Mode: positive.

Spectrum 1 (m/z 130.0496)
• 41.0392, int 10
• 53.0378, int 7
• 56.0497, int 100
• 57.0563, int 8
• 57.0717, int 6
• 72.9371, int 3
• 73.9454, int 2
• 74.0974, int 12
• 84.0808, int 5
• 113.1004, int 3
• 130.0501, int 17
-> Composition C5H8NO3+; not identified further. Likely class: Carboxylic acids and derivatives. May be an in-source fragment. RT = 58.6 min.
Annotated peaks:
- 130.0501 C5H8NO3+ precursor
- 56.0497 C3H6N+ (loss of C2H2O3)
- 53.0378 C4H5+ (loss of CH3NO3)
- 41.0392 C3H5+ (loss of C2H3NO3)

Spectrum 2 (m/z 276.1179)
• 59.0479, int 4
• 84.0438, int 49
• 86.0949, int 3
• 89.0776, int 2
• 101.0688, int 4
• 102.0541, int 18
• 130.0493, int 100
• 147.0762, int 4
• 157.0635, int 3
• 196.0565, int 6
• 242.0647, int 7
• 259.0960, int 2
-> Composition C10H18N3O6+; not identified further. Likely class: Carboxylic acids and derivatives. RT = 53.2 min.
Annotated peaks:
- 196.0565 C4H10N3O6+ (loss of C6H8)
- 130.0493 C5H8NO3+
- 102.0541 C4H8NO2+
- 84.0438 C4H6NO+

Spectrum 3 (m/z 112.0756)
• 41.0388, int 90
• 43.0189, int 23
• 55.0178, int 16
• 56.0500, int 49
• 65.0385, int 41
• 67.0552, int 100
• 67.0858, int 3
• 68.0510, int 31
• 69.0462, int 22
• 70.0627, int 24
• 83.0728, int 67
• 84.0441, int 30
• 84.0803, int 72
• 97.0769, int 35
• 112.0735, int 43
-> Ion C6H10NO+, likely [M+H]+ of C6H9NO; structure open. RT = 47.5 min.
Ranked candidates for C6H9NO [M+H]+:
- 32% 2,3,4,5-tetrahydropyridine-6-carbaldehyde, O=CC1=NCCCC1
- 8% 1,2,3,4-tetrahydropyridine-5-carbaldehyde, O=CC1=CNCCC1
- 60% something else
Annotated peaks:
- 84.0803 C5H10N+ (loss of CO)
- 84.0441 C4H6NO+ (loss of C2H4)
- 67.0552 C5H7+ (loss of CH3NO)
- 65.0385 C5H5+ (loss of CH5NO)
- 56.0500 C3H6N+ (loss of C3H4O)
- 55.0178 C3H3O+ (loss of C3H7N)
- 43.0189 C2H3O+ (loss of C4H7N)
- 41.0388 C3H5+ (loss of C3H5NO)

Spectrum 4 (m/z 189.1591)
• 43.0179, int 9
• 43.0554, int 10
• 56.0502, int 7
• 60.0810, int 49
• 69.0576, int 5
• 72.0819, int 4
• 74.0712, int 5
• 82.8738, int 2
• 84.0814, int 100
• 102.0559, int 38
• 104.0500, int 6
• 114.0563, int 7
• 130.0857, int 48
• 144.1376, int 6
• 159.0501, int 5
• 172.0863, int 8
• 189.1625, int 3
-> Composition C9H21N2O2+; not identified further. Likely class: Carboxylic acids and derivatives. RT = 42.5 min.
Annotated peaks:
- 144.1376 C8H18NO+ (loss of CH3NO)
- 130.0857 C6H12NO2+ (loss of C3H9N)
- 102.0559 C4H8NO2+ (loss of C5H13N)
- 84.0814 C5H10N+
- 60.0810 C3H10N+
- 56.0502 C3H6N+
- 43.0554 C3H7+
- 43.0179 C2H3O+

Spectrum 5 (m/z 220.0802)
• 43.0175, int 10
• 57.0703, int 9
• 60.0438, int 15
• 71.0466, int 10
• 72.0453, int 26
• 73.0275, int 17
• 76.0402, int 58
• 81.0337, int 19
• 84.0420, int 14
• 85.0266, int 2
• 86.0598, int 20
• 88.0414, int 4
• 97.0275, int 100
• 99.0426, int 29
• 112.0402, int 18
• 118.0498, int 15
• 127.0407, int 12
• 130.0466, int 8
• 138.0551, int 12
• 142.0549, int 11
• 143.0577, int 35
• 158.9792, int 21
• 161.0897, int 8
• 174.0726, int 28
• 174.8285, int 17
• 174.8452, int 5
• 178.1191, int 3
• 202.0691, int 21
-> Composition C8H14NO6+; not identified further. RT = 40.3 min.
Annotated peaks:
- 138.0551 C7H8NO2+ (loss of CH6O4)
- 118.0498 C4H8NO3+
- 112.0402 C5H6NO2+
- 97.0275 C5H5O2+
- 86.0598 C4H8NO+
- 81.0337 C5H5O+
- 76.0402 C2H6NO2+
- 73.0275 C3H5O2+
- 72.0453 C3H6NO+
- 60.0438 C2H6NO+
- 57.0703 C4H9+
- 43.0175 C2H3O+

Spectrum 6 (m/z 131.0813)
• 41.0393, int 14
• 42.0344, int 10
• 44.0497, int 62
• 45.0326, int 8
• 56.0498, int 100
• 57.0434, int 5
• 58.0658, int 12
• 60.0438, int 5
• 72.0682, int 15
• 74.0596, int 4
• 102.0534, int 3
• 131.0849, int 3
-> Ion C5H11N2O2+, likely [M+H]+ of C5H10N2O2; structure open. Likely class: Carboxylic acids and derivatives. RT = 62.7 min.
Ranked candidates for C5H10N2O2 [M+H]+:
- 33% 2-imidazolidin-1-ylacetic acid, O=C(O)CN1CCNC1
- 67% something else
Annotated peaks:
- 74.0596 C3H8NO+ (loss of C2H3NO)
- 60.0438 C2H6NO+ (loss of C3H5NO)
- 58.0658 C3H8N+ (loss of C2H3NO2)
- 56.0498 C3H6N+ (loss of C2H5NO2)
- 45.0326 C2H5O+ (loss of C3H6N2O)
- 44.0497 C2H6N+ (loss of C3H5NO2)
- 42.0344 C2H4N+ (loss of C3H7NO2)
- 41.0393 C3H5+ (loss of C2H6N2O2)

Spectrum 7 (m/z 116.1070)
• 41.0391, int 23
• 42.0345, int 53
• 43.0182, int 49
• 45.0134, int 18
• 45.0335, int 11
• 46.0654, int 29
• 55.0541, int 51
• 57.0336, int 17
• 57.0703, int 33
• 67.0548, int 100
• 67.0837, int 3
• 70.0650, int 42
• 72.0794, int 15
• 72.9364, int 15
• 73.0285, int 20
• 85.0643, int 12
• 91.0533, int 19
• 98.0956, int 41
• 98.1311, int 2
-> Composition C6H14NO+; not identified further. RT = 43.4 min.
Annotated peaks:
- 98.0956 C6H12N+ (loss of H2O)
- 85.0643 C5H9O+ (loss of CH5N)
- 72.0794 C4H10N+ (loss of C2H4O)
- 70.0650 C4H8N+ (loss of C2H6O)
- 67.0548 C5H7+ (loss of CH7NO)
- 57.0703 C4H9+ (loss of C2H5NO)
- 57.0336 C3H5O+ (loss of C3H9N)
- 55.0541 C4H7+ (loss of C2H7NO)
- 46.0654 C2H8N+ (loss of C4H6O)
- 45.0335 C2H5O+ (loss of C4H9N)
- 43.0182 C2H3O+ (loss of C4H11N)
- 42.0345 C2H4N+ (loss of C4H10O)
- 41.0391 C3H5+ (loss of C3H9NO)

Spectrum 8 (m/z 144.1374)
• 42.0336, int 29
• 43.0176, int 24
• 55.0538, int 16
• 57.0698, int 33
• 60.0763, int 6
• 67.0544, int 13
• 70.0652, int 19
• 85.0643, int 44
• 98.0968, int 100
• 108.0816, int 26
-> Composition C8H18NO+; not identified further. RT = 43.1 min.
Ranked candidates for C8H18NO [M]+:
- 15% CC(=O)C(C)C[N+](C)(C)C (in silico)
- 5% trimethyl(5-oxopentyl)azanium, C[N+](C)(C)CCCCC=O
- 4% CC(CC=O)C[N+](C)(C)C (in silico)
- 76% something else
Annotated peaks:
- 98.0968 C6H12N+ (loss of C2H6O)
- 85.0643 C5H9O+ (loss of C3H9N)
- 70.0652 C4H8N+ (loss of C4H10O)
- 67.0544 C5H7+ (loss of C3H11NO)
- 57.0698 C4H9+ (loss of C4H9NO)
- 55.0538 C4H7+ (loss of C4H11NO)
- 43.0176 C2H3O+
- 42.0336 C2H4N+

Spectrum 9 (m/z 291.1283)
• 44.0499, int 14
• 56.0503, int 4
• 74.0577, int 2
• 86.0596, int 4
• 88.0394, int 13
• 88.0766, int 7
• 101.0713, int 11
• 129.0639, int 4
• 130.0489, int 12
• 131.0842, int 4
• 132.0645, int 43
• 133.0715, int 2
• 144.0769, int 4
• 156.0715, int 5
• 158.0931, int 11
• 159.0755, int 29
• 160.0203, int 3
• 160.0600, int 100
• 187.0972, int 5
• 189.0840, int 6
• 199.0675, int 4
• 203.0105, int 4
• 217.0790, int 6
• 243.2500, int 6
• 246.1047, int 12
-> Ion C10H19N4O6+, likely [M+H]+ of C10H18N4O6; structure open. Likely class: Carboxylic acids and derivatives. RT = 58.7 min.
Ranked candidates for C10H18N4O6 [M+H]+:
- 50% NC(=O)CN(CCN(CC(=O)O)CC(=O)O)CC(N)=O
- 15% NC(=O)CN(CCN(CC(N)=O)CC(=O)O)CC(=O)O
- 4% NC(=O)CN(CCN(CNC=O)CC(=O)O)COC=O
- 31% something else
Annotated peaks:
- 160.0600 C6H10NO4+
- 159.0755 C6H11N2O3+
- 158.0931 C6H12N3O2+
- 132.0645 C5H10NO3+
- 130.0489 C5H8NO3+
- 101.0713 C4H9N2O+
- 88.0766 C4H10NO+
- 88.0394 C3H6NO2+
- 86.0596 C4H8NO+
- 56.0503 C3H6N+
- 44.0499 C2H6N+

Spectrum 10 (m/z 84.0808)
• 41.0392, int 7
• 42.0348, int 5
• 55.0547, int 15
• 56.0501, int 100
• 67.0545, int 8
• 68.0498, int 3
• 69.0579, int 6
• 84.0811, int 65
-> Composition C5H10N+; not identified further. RT = 47.5 min.
Annotated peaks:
- 84.0811 C5H10N+ precursor
- 67.0545 C5H7+ (loss of NH3)
- 56.0501 C3H6N+ (loss of C2H4)
- 55.0547 C4H7+ (loss of CH3N)
- 42.0348 C2H4N+ (loss of C3H6)
- 41.0392 C3H5+ (loss of C2H5N)

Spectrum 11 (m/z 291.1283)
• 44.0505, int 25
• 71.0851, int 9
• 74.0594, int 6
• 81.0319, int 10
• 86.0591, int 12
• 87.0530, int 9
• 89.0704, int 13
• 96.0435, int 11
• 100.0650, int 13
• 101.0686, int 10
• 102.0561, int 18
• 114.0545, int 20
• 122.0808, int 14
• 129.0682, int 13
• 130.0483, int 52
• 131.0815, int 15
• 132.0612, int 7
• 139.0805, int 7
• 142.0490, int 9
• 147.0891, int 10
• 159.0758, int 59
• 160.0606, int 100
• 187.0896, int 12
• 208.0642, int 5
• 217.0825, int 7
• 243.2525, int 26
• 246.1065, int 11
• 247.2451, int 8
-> Ion C10H19N4O6+, likely [M+H]+ of C10H18N4O6; structure open. Likely class: Carboxylic acids and derivatives. RT = 42.4 min.
Ranked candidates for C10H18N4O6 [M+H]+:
- 31% NC(=O)CN(CCN(CC(=O)O)CC(=O)O)CC(N)=O
- 15% NC(=O)CN(CCN(CC(N)=O)CC(=O)O)CC(=O)O
- 4% NC(=O)CN(CCN(CNC=O)CC(=O)O)COC=O
- 50% something else
Annotated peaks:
- 246.1065 C9H16N3O5+ (loss of CH3NO)
- 217.0825 C8H13N2O5+ (loss of C2H6N2O)
- 160.0606 C6H10NO4+
- 159.0758 C6H11N2O3+
- 142.0490 C6H8NO3+
- 131.0815 C5H11N2O2+
- 122.0808 C4H12NO3+
- 114.0545 C5H8NO2+
- 102.0561 C4H8NO2+
- 96.0435 C5H6NO+
- 89.0704 C3H9N2O+
- 86.0591 C4H8NO+
- 74.0594 C3H8NO+
- 71.0851 C5H11+
- 44.0505 C2H6N+

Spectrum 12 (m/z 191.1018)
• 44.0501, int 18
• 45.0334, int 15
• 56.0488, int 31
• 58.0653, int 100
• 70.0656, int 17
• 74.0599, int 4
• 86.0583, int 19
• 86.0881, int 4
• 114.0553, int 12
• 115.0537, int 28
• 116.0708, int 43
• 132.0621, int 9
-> Ion C7H15N2O4+, likely [M+H]+ of C7H14N2O4; structure open. Likely class: Carboxylic acids and derivatives. RT = 59.3 min.
Annotated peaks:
- 116.0708 C5H10NO2+ (loss of C2H5NO2)
- 114.0553 C5H8NO2+ (loss of C2H7NO2)
- 74.0599 C3H8NO+
- 70.0656 C4H8N+
- 58.0653 C3H8N+
- 56.0488 C3H6N+
- 45.0334 C2H5O+
- 44.0501 C2H6N+

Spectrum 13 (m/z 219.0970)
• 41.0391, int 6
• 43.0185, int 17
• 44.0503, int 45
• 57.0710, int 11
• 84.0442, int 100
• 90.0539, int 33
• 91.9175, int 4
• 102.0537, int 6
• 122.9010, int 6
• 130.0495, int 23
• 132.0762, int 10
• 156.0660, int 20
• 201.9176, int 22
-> C8H14N2O5, [M+H]+: Gamma-Glutamylalanine or an isomer (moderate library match). CC(NC(=O)CCC(N)C(=O)O)C(=O)O. (Organic acids and derivatives / Carboxylic acids and derivatives). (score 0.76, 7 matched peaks). RT = 42.5 min.
Annotated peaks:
- 156.0660 C7H10NO3+ (loss of CH5NO2)
- 130.0495 C5H8NO3+ (loss of C3H7NO2)
- 102.0537 C4H8NO2+
- 90.0539 C3H8NO2+
- 84.0442 C4H6NO+
- 44.0503 C2H6N+
- 41.0391 C3H5+

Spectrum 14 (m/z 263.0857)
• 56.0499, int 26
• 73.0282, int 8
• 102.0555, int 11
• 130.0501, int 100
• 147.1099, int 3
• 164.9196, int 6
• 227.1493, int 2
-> Ion C9H15N2O7+, likely [M+H]+ of C9H14N2O7; structure open. Likely class: Carboxylic acids and derivatives. RT = 58.6 min.
Ranked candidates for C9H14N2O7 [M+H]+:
- 21% O=CN(CCN(CC(=O)O)CC(=O)O)CC(=O)O (in silico)
- 79% something else
Annotated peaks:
- 130.0501 C5H8NO3+
- 102.0555 C4H8NO2+
- 73.0282 C3H5O2+
- 56.0499 C3H6N+

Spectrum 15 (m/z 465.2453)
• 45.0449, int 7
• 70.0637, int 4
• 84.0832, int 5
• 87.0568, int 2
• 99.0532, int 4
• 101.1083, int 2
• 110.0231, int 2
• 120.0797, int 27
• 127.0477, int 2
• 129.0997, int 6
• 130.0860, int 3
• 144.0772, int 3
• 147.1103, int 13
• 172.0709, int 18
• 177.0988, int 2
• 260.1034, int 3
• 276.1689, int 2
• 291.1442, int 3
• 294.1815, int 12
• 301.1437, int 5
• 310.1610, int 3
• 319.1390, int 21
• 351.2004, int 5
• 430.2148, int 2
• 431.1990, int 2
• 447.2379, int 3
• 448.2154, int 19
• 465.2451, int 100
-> Ion C21H33N6O6+, likely [M+H]+ of C21H32N6O6; structure open. Likely class: Polypeptides. RT = 44.4 min.
Ranked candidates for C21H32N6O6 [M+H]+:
- 21% NCCCCC(NC(=O)C(Cc1ccccc1)NC(=O)CNC(=O)C(N)CC(N)=O)C(=O)O (in silico)
- 79% something else
Annotated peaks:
- 465.2451 C21H33N6O6+ precursor
- 448.2154 C21H30N5O6+ (loss of NH3)
- 447.2379 C21H31N6O5+ (loss of H2O)
- 319.1390 C15H19N4O4+
- 294.1815 C15H24N3O3+
- 291.1442 C14H19N4O3+
- 260.1034 C13H14N3O3+
- 177.0988 C5H13N4O3+
- 172.0709 C6H10N3O3+
- 144.0772 C5H10N3O2+
- 130.0860 C6H12NO2+
- 120.0797 C8H10N+
- 110.0231 C5H4NO2+
- 101.1083 C5H13N2+

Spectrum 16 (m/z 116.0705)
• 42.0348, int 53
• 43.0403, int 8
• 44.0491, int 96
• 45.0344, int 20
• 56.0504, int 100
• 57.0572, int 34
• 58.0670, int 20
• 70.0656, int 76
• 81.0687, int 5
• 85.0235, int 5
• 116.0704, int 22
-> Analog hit: 1-(dimethylamino)cyclopropanecarboxylic acid | CN(C)C1(C(=O)O)CC1 | [M+H]+ | delta -14.0157 | -CH2. 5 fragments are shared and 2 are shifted. So [M+H]+ of C5H9NO2. Probably one CH2 fewer (demethylated form or lower homolog); the site is not known. The link is tentative. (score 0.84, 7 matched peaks). RT = 59.0 min.
Annotated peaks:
- 116.0704 C5H10NO2+ precursor
- 70.0656 C4H8N+ (loss of CH2O2)
- 56.0504 C3H6N+ (loss of C2H4O2)
- 44.0491 C2H6N+ (loss of C3H4O2)
- 42.0348 C2H4N+ (loss of C3H6O2)

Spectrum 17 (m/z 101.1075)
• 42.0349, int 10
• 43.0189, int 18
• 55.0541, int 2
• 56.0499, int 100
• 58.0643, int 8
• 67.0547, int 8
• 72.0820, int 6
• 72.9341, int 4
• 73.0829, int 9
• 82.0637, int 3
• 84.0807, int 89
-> Ion C5H13N2+, likely [M+H]+ of C5H12N2; structure open. RT = 47.6 min.
Ranked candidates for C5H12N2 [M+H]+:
- 12% piperidin-3-amine, NC1CCCNC1
- 12% piperidin-4-amine, NC1CCNCC1
- 11% NCC1CCCN1
- 65% something else
Annotated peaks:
- 84.0807 C5H10N+ (loss of NH3)
- 72.0820 C4H10N+ (loss of CH3N)
- 58.0643 C3H8N+ (loss of C2H5N)
- 56.0499 C3H6N+ (loss of C2H7N)
- 42.0349 C2H4N+ (loss of C3H9N)

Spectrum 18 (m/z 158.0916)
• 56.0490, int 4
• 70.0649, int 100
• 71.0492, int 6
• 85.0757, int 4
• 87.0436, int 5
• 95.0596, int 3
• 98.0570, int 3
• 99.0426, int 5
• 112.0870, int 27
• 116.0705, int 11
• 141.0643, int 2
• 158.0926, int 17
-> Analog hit: NIO | CC(N)=NCCCC(N)C(=O)O | [M+H]+ | delta -16.0313 | -CH4. (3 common, 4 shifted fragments) Formula C6H11N3O2, [M+H]+. The link is tentative. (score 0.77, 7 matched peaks). RT = 45.4 min.
Annotated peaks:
- 158.0926 C6H12N3O2+ precursor
- 116.0705 C5H10NO2+ (loss of CH2N2)
- 95.0596 C5H7N2+ (loss of CH5NO2)
- 71.0492 C4H7O+ (loss of C2H5N3O)
- 70.0649 C4H8N+ (loss of C2H4N2O2)
- 56.0490 C3H6N+

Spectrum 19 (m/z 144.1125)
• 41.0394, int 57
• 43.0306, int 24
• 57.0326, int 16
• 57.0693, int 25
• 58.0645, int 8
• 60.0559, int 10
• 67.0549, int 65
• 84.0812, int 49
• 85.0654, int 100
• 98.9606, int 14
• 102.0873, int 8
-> Composition C6H14N3O+; not identified further. May be an in-source fragment. RT = 44.1 min.
Annotated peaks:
- 85.0654 C5H9O+ (loss of CH5N3)
- 84.0812 C5H10N+ (loss of CH4N2O)
- 67.0549 C5H7+ (loss of CH7N3O)
- 58.0645 C3H8N+ (loss of C3H6N2O)
- 57.0693 C4H9+ (loss of C2H5N3O)
- 57.0326 C3H5O+ (loss of C3H9N3)
- 41.0394 C3H5+

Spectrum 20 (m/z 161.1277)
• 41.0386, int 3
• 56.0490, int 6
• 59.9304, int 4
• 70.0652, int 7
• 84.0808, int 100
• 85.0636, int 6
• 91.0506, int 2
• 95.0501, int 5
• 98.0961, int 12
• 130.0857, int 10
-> Neutral formula C7H16N2O2 ([M+H]+); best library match N-Methyllysine, SMILES CNCCCCC(N)C(=O)O. (Carboxylic acids and derivatives). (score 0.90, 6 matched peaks). RT = 42.7 min.
Annotated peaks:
- 130.0857 C6H12NO2+ (loss of CH5N)
- 98.0961 C6H12N+ (loss of CH5NO2)
- 85.0636 C5H9O+ (loss of C2H8N2O)
- 84.0808 C5H10N+ (loss of C2H7NO2)
- 70.0652 C4H8N+ (loss of C3H9NO2)
- 56.0490 C3H6N+

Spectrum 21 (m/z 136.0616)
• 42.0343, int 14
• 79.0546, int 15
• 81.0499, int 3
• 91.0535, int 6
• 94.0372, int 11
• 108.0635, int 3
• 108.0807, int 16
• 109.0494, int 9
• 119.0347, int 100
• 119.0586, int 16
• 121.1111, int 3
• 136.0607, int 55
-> Composition C5H6N5+; not identified further. RT = 40.9 min.
Annotated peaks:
- 136.0607 C5H6N5+ precursor
- 119.0347 C5H3N4+ (loss of NH3)
- 42.0343 C2H4N+ (loss of C3H2N4)

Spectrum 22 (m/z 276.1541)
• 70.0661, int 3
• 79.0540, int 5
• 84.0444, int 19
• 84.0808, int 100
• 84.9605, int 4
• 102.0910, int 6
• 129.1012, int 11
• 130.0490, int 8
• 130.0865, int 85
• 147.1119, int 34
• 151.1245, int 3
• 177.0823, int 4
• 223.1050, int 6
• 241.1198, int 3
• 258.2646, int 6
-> [M+H]+ of C11H21N3O5; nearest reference N(CCCCC(N)C(=O)O)C(=O)CCC(N)C(=O)O, or a close isomer. Compound class: Organic acids and derivatives > Carboxylic acids and derivatives. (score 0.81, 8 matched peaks). RT = 60.3 min.
Annotated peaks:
- 147.1119 C6H15N2O2+
- 130.0865 C6H12NO2+
- 130.0490 C5H8NO3+
- 129.1012 C6H13N2O+
- 102.0910 C5H12NO+
- 84.0808 C5H10N+
- 84.0444 C4H6NO+
- 70.0661 C4H8N+

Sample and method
Organism: Homo sapiens
Mass spectrometer: 6545 Q-TOF LC/MS
Study: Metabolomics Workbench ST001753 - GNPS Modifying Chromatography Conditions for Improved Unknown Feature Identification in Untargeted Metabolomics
